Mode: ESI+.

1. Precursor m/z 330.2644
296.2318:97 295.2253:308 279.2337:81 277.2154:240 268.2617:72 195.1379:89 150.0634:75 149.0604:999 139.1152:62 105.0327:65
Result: Ion formula C18H36NO4+; adduct and structure open. Observed at 321 s.
Peaks: 105.0327 C7H5O+ | 149.0604 C9H9O2+ loss of C9H27NO2 | 268.2617 C17H34NO+ loss of CH2O3 | 277.2154 C18H29O2+ loss of 2 H2O + NH3 | 295.2253 C18H31O3+ loss of H2O + NH3

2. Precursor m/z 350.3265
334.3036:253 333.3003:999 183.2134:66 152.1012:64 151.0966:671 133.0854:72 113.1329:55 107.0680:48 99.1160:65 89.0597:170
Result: C19H44NO4+; most likely C19H40O4 as [M+NH4]+. No structure assigned. Class: Organooxygen compounds. Observed at 413 s.
Peaks: 99.1160 C7H15+ | 113.1329 C8H17+ | 151.0966 C6H15O4+ loss of C13H29N | 333.3003 C19H41O4+ loss of NH3
Candidates for C19H40O4 [M+NH4]+, with the chance of each: 50% 2-[2-(2-tridecoxyethoxy)ethoxy]ethanol, CCCCCCCCCCCCCOCCOCCOCCO | 50% something else

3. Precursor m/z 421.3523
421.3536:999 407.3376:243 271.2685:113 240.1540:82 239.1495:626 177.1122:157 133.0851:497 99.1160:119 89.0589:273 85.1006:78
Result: C23H49O6+; most likely C23H48O6 as [M+H]+. No structure assigned. Class: Organooxygen compounds. Observed at 406 s.
Peaks: 85.1006 C6H13+ | 99.1160 C7H15+ | 239.1495 C10H23O6+ loss of C13H26 | 407.3376 C22H47O6+ loss of CH2 | 421.3536 precursor
Candidates for C23H48O6 [M+H]+, with the chance of each: 46% 2-[2-[2-[2-(2-tridecoxyethoxy)ethoxy]ethoxy]ethoxy]ethanol, CCCCCCCCCCCCCOCCOCCOCCOCCOCCO | 4% CC(C)CC(C)CC(C)CC(C)COCCOCCOCCOCCOCCO | 3% CC(C)CC(C)CCCC(C)CCOCCOCCOCCOCCOCCO | 47% something else

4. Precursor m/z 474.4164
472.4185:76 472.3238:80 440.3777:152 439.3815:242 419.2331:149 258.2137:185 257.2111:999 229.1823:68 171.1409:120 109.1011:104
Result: Level 3: DG 12:0_12:0 | C27H52O5 | [M+NH4]+. The spectrum gives chain length, not branching or attachment site. Observed at 546 s.
Peaks: 109.1011 C8H13+ | 257.2111 C15H29O3+

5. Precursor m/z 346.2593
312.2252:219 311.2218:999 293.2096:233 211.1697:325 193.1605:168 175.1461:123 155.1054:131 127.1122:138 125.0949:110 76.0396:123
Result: C18H36NO5+; most likely C18H32O5 as [M+NH4]+. No structure assigned. Observed at 232 s.
Peaks: 127.1122 C8H15O+ | 211.1697 C13H23O2+ loss of C5H13NO3 | 293.2096 C18H29O3+ loss of 2 H2O + NH3 | 311.2218 C18H31O4+ loss of H2O + NH3

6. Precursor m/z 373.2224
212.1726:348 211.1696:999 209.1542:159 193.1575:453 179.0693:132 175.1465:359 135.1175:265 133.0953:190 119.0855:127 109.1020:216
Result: C19H33O7+; most likely C19H32O7 as [M+H]+. No structure assigned. Observed at 192 s.
Peaks: 109.1020 C8H13+ | 119.0855 C9H11+ | 135.1175 C10H15+ | 179.0693 C10H11O3+ loss of C9H22O4 | 193.1575 C13H21O+ loss of C6H12O6 | 209.1542 C13H21O2+ loss of C6H12O5 | 211.1696 C13H23O2+ loss of C6H10O5

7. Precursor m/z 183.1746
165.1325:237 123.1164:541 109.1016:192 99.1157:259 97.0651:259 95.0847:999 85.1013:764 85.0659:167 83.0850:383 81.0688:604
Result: C12H23O+; most likely C12H22O as [M+H]+. No structure assigned. Observed at 380 s.
Peaks: 83.0850 C6H11+ loss of C6H12O | 85.1013 C6H13+ loss of C6H10O | 95.0847 C7H11+ loss of C5H12O | 97.0651 C6H9O+ loss of C6H14 | 109.1016 C8H13+ loss of C4H10O | 123.1164 C9H15+ loss of C3H8O
Candidates for C12H22O [M+H]+, with the chance of each: 6% Geosmin, CC1CCCC2(C)CCCCC12O | 94% something else

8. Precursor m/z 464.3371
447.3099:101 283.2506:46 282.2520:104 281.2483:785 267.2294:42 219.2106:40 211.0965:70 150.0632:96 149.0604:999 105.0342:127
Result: C27H46NO5+; most likely C27H42O5 as [M+NH4]+. No structure assigned. Class: Benzene and substituted derivatives. Observed at 507 s.
Peaks: 105.0342 C7H5O+ | 149.0604 C9H9O2+ | 211.0965 C11H15O4+ | 219.2106 C16H27+ | 281.2483 C18H33O2+ loss of C9H13NO3 | 447.3099 C27H43O5+ loss of NH3
Candidates for C27H42O5 [M+NH4]+, with the chance of each: 22% CCCCCCC=CCCCCCCCC(=O)OCCOCCOC(=O)c1ccccc1 (in silico) | 78% something else

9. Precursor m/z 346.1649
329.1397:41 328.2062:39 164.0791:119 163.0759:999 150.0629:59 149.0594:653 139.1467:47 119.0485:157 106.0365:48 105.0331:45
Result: C19H24NO5+; most likely C19H20O5 as [M+NH4]+. No structure assigned. Class: Benzene and substituted derivatives. Observed at 347 s.
Peaks: 105.0331 C7H5O+ | 119.0485 C8H7O+ | 149.0594 C9H9O2+ loss of C10H15NO3 | 163.0759 C10H11O2+ loss of C9H13NO3 | 329.1397 C19H21O5+ loss of NH3
Candidates for C19H20O5 [M+NH4]+, with the chance of each: 39% 2-(2-benzoyloxyethoxy)ethyl 4-methylbenzoate, Cc1ccc(C(=O)OCCOCCOC(=O)c2ccccc2)cc1 | 4% Cc1cccc(C(=O)OCCOCCOC(=O)c2ccccc2)c1 (in silico) | 57% something else

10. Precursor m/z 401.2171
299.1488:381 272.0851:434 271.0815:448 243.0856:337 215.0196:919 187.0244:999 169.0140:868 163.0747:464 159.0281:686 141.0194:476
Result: C20H33O8+; most likely C20H32O8 as [M+H]+. No structure assigned. Class: Carboxylic acids and derivatives. Observed at 382 s.
Peaks: 159.0281 C6H7O5+ | 163.0747 C10H11O2+ | 169.0140 C7H5O5+ | 187.0244 C7H7O6+ | 215.0196 C8H7O7+ loss of C12H26O | 243.0856 C11H15O6+ loss of C9H18O2 | 271.0815 C12H15O7+ loss of C8H18O | 299.1488 C15H23O6+ loss of C5H10O2

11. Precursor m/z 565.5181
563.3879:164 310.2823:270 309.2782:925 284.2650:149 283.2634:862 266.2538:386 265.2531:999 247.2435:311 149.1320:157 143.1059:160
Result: Ion formula C36H69O4+; adduct and structure open. Class: Fatty Acyls. Observed at 471 s.
Peaks: 143.1059 C8H15O2+ | 149.1320 C11H17+ | 247.2435 C18H31+ | 265.2531 C18H33O+ | 283.2634 C18H35O2+ | 309.2782 C20H37O2+

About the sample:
Organism or sample type: Homo sapiens
Acquired on: maXis
Preparation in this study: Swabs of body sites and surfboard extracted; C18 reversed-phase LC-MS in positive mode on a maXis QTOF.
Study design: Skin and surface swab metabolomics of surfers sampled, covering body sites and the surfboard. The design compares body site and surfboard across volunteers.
Material: skin swab: Ear
Method: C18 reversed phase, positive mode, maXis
Title: Surferbiome Ireland
Tags: surfer, american gut
